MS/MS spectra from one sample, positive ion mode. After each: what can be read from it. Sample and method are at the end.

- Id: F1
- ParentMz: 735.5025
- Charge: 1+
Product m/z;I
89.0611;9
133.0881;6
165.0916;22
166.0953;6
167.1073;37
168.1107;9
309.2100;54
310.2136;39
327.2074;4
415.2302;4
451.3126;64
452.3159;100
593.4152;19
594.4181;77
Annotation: No annotation. Eluted at 726 s.

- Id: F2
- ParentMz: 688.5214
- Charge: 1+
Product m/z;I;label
87.0440;11;C4H7O2+
89.0597;100;C4H9O2+
133.0860;63;
177.1124;13;
221.1389;4;C10H21O5+
503.3064;22;C22H47O12+
Annotation: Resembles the [M+NH4]+ spectrum of Polidocanol (CCCCCCCCCCCCOCCOCCOCCOCCOCCOCCOCCOCCOCCO, m/z 600.4681); the precursor differs by +C4H8O2. So [M+NH4]+ of C34H70O12. The link is tentative. Eluted at 723 s.

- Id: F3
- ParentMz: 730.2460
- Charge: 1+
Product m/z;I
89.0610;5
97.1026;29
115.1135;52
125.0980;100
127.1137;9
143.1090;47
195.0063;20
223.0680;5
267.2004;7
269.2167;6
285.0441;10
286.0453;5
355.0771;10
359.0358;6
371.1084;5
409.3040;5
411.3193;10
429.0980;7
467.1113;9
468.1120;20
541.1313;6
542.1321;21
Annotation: Unassigned. Eluted at 727 s.

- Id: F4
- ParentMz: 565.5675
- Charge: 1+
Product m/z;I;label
281.2957;32;C18H37N2+
282.2794;100;C18H36NO+
299.3062;32;C18H39N2O+
309.3269;32;C20H41N2+
310.3108;98;C20H40NO+
327.3372;30;C20H43N2O+
565.5670;13;precursor
Annotation: Ion formula C36H73N2O2+; adduct and structure open. Class: Fatty Acyls. (p = 1.00). Eluted at 725 s.

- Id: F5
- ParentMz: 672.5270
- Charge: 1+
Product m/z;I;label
87.0439;9;C4H7O2+
89.0596;100;C4H9O2+
133.0858;64;
177.1121;13;
459.2794;29;C20H43O11+
Annotation: Likely formula C34H70O11 ([M+NH4]+, ion C34H74NO11+). (p = 0.93). Eluted at 729 s.
Possible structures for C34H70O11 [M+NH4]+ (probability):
  CCCCCCCCCCCCCCOCCOCCOCCOCCOCCOCCOCCOCCOCCOCCO, p=0.28
  CCCCCCCCCCCCC(C)OCCOCCOCCOCCOCCOCCOCCOCCOCCOCCO (in silico), p=0.05
  something else, p=0.67

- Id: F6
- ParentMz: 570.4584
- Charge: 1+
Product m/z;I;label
87.0440;5;C4H7O2+
89.0597;100;C4H9O2+
133.0859;62;
177.1123;13;
283.1757;4;C12H27O7+
371.2278;40;C16H35O9+
Annotation: Likely formula C29H60O9 ([M+NH4]+, ion C29H64NO9+). Class: Organooxygen compounds. (p = 0.96). Eluted at 729 s.
Possible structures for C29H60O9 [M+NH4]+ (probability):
  CCCCCCCCCCCC(C)OCCOCCOCCOCCOCCOCCOCCOCCO, p=0.26
  CCCCCCCCCCCCCOCCOCCOCCOCCOCCOCCOCCOCCO, p=0.14
  CCCCCCCCCCC(CC)OCCOCCOCCOCCOCCOCCOCCOCCO (in silico), p=0.04
  CCCCCCC(CCCCCC)OCCOCCOCCOCCOCCOCCOCCOCCO (in silico), p=0.03
  something else, p=0.53

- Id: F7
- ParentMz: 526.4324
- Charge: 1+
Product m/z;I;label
89.0596;100;
133.0860;66;
177.1124;12;
239.1494;5;C10H23O6+
283.1762;5;
327.2021;52;C14H31O8+
Annotation: Likely formula C27H56O8 ([M+NH4]+, ion C27H60NO8+). Class: Organooxygen compounds. (p = 0.99). Eluted at 729 s.
Possible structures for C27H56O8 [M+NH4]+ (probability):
  CCCCCCCCCCCCCOCCOCCOCCOCCOCCOCCOCCO, p=0.19
  CCCCCCCCCCCC(C)OCCOCCOCCOCCOCCOCCOCCO (in silico), p=0.10
  something else, p=0.71

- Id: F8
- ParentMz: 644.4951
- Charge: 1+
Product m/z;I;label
87.0440;11;C4H7O2+
89.0596;100;C4H9O2+
133.0859;64;
177.1122;14;
459.2796;26;C20H43O11+
Annotation: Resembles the [M+NH4]+ spectrum of Polidocanol (CCCCCCCCCCCCOCCOCCOCCOCCOCCOCCOCCOCCOCCO, m/z 600.4681); the precursor differs by +C2H4O. Ion C32H70NO11+, neutral C32H66O11. The scaffold is a hypothesis. Eluted at 724 s.

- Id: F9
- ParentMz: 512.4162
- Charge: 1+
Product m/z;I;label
89.0596;100;C4H9O2+
133.0859;66;
177.1122;12;
239.1490;5;C10H23O6+
283.1754;5;C12H27O7+
327.2012;49;C14H31O8+
Annotation: Likely formula C26H54O8 ([M+NH4]+, ion C26H58NO8+). Class: Organooxygen compounds. (p = 0.96). Eluted at 726 s.
Possible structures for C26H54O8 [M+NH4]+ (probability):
  Dodecylheptaglycol, CCCCCCCCCCCCOCCOCCOCCOCCOCCOCCOCCO, p=0.30
  CCCCCCCCCCC(C)OCCOCCOCCOCCOCCOCCOCCO (in silico), p=0.05
  something else, p=0.65

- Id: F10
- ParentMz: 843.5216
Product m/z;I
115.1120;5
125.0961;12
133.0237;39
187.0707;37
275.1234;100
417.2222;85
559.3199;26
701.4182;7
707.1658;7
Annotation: Unassigned. Eluted at 726 s.

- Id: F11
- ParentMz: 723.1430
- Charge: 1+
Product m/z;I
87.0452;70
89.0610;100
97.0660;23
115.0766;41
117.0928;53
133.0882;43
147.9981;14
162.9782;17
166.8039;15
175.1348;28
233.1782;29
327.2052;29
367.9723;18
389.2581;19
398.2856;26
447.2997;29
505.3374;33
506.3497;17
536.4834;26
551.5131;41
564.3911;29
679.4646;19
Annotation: No confident match or formula. Eluted at 727 s.

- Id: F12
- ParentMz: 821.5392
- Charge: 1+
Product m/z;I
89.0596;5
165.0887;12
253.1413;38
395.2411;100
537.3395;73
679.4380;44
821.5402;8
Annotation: Unknown. Eluted at 726 s.

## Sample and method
MS platform: Orbitrap ID-X
Sample: method: Orbitrap ID-X LC-MS/MS; run type: blank
Dataset: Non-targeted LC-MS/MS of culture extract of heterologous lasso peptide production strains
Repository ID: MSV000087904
